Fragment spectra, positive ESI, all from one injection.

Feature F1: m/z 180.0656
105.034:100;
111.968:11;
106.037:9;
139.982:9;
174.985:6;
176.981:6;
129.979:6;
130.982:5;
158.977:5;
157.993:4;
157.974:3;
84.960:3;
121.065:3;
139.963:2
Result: The ion is C9H10NO3+. tR 1.0 min.
Peak formulas, by exact mass: 105.034 = C7H5O+ (C2H5NO2 lost)

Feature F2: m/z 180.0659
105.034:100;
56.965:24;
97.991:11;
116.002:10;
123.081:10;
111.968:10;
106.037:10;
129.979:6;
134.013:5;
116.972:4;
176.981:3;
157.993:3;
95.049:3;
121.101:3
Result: The ion is C9H10NO3+. tR 3.1 min.
Peak formulas, by exact mass: 105.034 = C7H5O+ (C2H5NO2 lost)

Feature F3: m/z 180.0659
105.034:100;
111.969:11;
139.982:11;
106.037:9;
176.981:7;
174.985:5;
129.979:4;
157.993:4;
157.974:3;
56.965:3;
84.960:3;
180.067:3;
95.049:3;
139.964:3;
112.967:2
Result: The ion is C9H10NO3+. tR 1.5 min.
Peak formulas, by exact mass: 105.034 = C7H5O+ (C2H5NO2 lost); 180.067 = C9H10NO3+ (precursor)

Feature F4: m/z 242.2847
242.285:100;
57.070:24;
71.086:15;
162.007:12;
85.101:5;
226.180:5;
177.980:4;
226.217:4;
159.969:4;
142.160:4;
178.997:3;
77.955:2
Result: The ion is C16H36N+. tR 3.9 min.
Peak formulas, by exact mass: 57.070 = C4H9+; 71.086 = C5H11+; 85.101 = C6H13+; 142.160 = C9H20N+; 242.285 = C16H36N+ (precursor)

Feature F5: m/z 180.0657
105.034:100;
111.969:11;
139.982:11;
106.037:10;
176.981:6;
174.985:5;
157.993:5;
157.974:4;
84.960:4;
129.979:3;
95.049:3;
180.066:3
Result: The ion is C9H10NO3+. tR 1.3 min.
Peak formulas, by exact mass: 105.034 = C7H5O+ (C2H5NO2 lost); 180.066 = C9H10NO3+ (precursor)

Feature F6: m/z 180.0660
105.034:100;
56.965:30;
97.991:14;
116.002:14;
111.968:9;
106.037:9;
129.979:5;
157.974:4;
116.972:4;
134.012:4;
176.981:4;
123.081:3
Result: The ion is C9H10NO3+. tR 3.4 min.
Peak formulas, by exact mass: 105.034 = C7H5O+ (C2H5NO2 lost)

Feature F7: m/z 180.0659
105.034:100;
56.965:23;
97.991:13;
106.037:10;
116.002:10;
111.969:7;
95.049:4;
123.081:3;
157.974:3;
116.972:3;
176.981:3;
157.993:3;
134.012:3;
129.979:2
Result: The ion is C9H10NO3+. tR 3.2 min.
Peak formulas, by exact mass: 105.034 = C7H5O+ (C2H5NO2 lost)

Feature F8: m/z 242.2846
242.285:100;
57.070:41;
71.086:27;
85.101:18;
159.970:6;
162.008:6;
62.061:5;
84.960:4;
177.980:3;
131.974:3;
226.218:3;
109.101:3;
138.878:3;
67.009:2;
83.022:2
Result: The ion is C16H36N+. tR 4.3 min.
Peak formulas, by exact mass: 57.070 = C4H9+; 71.086 = C5H11+; 85.101 = C6H13+; 242.285 = C16H36N+ (precursor)

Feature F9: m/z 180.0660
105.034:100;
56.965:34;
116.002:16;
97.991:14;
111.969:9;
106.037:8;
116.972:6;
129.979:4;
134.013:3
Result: The ion is C9H10NO3+. tR 3.9 min.
Peak formulas, by exact mass: 105.034 = C7H5O+ (C2H5NO2 lost)

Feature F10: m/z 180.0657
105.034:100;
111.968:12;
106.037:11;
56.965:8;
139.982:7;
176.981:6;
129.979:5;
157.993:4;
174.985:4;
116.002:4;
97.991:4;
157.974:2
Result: The ion is C9H10NO3+. tR 2.0 min.
Peak formulas, by exact mass: 105.034 = C7H5O+ (C2H5NO2 lost)

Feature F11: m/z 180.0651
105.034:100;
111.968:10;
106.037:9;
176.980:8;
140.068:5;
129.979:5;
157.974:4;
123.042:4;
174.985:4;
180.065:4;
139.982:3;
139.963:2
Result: The ion is C9H10NO3+. Likely class: Benzene and substituted derivatives. tR 0.2 min.
Peak formulas, by exact mass: 105.034 = C7H5O+ (C2H5NO2 lost); 180.065 = C9H10NO3+ (precursor)

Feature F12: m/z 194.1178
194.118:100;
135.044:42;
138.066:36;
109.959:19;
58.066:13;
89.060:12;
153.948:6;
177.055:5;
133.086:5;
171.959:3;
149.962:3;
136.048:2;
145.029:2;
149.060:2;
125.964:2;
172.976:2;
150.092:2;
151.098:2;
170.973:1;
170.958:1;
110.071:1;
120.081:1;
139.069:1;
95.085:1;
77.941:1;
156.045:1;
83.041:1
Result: The ion is C11H16NO2+. tR 0.2 min.
Ranked candidates: (4-carboxyphenyl)methyl-trimethylazanium, C[N+](C)(C)Cc1ccc(C(=O)O)cc1 as [M]+ (25%); (3-carboxyphenyl)methyl-trimethylazanium, C[N+](C)(C)Cc1cccc(C(=O)O)c1 as [M]+ (19%); 1,3-Benzodioxolylbutanamine, CCC(N)Cc1ccc2c(c1)OCO2 as [M+H]+ (6%); not listed (50%)
Peak formulas, by exact mass: 58.066 = C3H8N+; 135.044 = C8H7O2+ (C3H9N lost); 149.060 = C9H9O2+ (C2H7N lost); 194.118 = C11H16NO2+ (precursor)

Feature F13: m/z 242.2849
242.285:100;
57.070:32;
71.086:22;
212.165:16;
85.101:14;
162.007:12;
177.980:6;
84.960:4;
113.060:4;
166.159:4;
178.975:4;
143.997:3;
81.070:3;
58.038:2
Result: The ion is C16H36N+. Likely class: Organonitrogen compounds. tR 4.1 min.
Peak formulas, by exact mass: 57.070 = C4H9+; 71.086 = C5H11+; 85.101 = C6H13+; 242.285 = C16H36N+ (precursor)

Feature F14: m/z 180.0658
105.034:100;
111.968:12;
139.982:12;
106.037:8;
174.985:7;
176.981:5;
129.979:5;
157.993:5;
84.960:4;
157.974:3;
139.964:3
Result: The ion is C9H10NO3+. tR 1.2 min.
Peak formulas, by exact mass: 105.034 = C7H5O+ (C2H5NO2 lost)

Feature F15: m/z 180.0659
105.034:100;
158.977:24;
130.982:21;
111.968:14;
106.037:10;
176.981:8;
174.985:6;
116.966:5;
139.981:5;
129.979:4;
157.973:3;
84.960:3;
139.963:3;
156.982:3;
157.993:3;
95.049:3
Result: The ion is C9H10NO3+. tR 0.7 min.
Peak formulas, by exact mass: 105.034 = C7H5O+ (C2H5NO2 lost)

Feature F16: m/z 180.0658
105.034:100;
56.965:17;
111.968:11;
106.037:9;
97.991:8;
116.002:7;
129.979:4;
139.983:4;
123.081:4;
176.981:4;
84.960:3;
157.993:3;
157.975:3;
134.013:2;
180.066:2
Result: The ion is C9H10NO3+. Likely class: Benzene and substituted derivatives. tR 2.5 min.
Peak formulas, by exact mass: 105.034 = C7H5O+ (C2H5NO2 lost); 180.066 = C9H10NO3+ (precursor)

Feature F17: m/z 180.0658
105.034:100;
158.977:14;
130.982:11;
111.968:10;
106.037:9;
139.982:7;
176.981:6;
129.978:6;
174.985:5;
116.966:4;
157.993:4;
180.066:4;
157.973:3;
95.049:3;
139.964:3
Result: The ion is C9H10NO3+. tR 0.8 min.
Peak formulas, by exact mass: 105.034 = C7H5O+ (C2H5NO2 lost); 180.066 = C9H10NO3+ (precursor)

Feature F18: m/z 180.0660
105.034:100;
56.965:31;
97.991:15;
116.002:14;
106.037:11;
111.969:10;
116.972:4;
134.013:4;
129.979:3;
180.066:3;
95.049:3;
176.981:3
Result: The ion is C9H10NO3+. tR 3.8 min.
Peak formulas, by exact mass: 105.034 = C7H5O+ (C2H5NO2 lost); 180.066 = C9H10NO3+ (precursor)

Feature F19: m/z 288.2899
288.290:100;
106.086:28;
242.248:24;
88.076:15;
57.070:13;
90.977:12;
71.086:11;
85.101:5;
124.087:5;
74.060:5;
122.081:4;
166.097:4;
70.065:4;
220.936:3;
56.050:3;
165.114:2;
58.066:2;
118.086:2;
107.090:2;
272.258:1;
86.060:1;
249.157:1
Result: The ion is C17H38NO2+. tR 4.3 min.
Peak formulas, by exact mass: 57.070 = C4H9+; 71.086 = C5H11+; 85.101 = C6H13+; 242.248 = C15H32NO+ (C2H6O lost); 288.290 = C17H38NO2+ (precursor)

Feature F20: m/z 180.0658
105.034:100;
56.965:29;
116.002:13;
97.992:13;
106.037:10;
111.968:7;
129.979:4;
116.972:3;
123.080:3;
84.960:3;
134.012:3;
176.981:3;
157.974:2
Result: The ion is C9H10NO3+. tR 3.6 min.
Peak formulas, by exact mass: 105.034 = C7H5O+ (C2H5NO2 lost)

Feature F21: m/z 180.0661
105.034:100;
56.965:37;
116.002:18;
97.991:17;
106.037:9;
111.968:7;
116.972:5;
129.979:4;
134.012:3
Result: The ion is C9H10NO3+. tR 4.1 min.
Peak formulas, by exact mass: 105.034 = C7H5O+ (C2H5NO2 lost)

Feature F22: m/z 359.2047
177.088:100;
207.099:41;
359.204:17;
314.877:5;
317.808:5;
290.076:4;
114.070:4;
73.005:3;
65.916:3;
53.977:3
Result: No confident match or formula. tR 3.6 min.

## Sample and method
Sample origin: Philinopsis speciosa
Acquired on: Q Exactive
Preparation in this study: C18 reversed-phase UHPLC, Thermo Q Exactive, positive mode LC-MS/MS.
Sample: method: C18 RP UHPLC, positive LC-MS/MS, Q Exactive
Title: Kulomo-related molecule 94NPD1
Keywords: kulomo, metabolite
Repository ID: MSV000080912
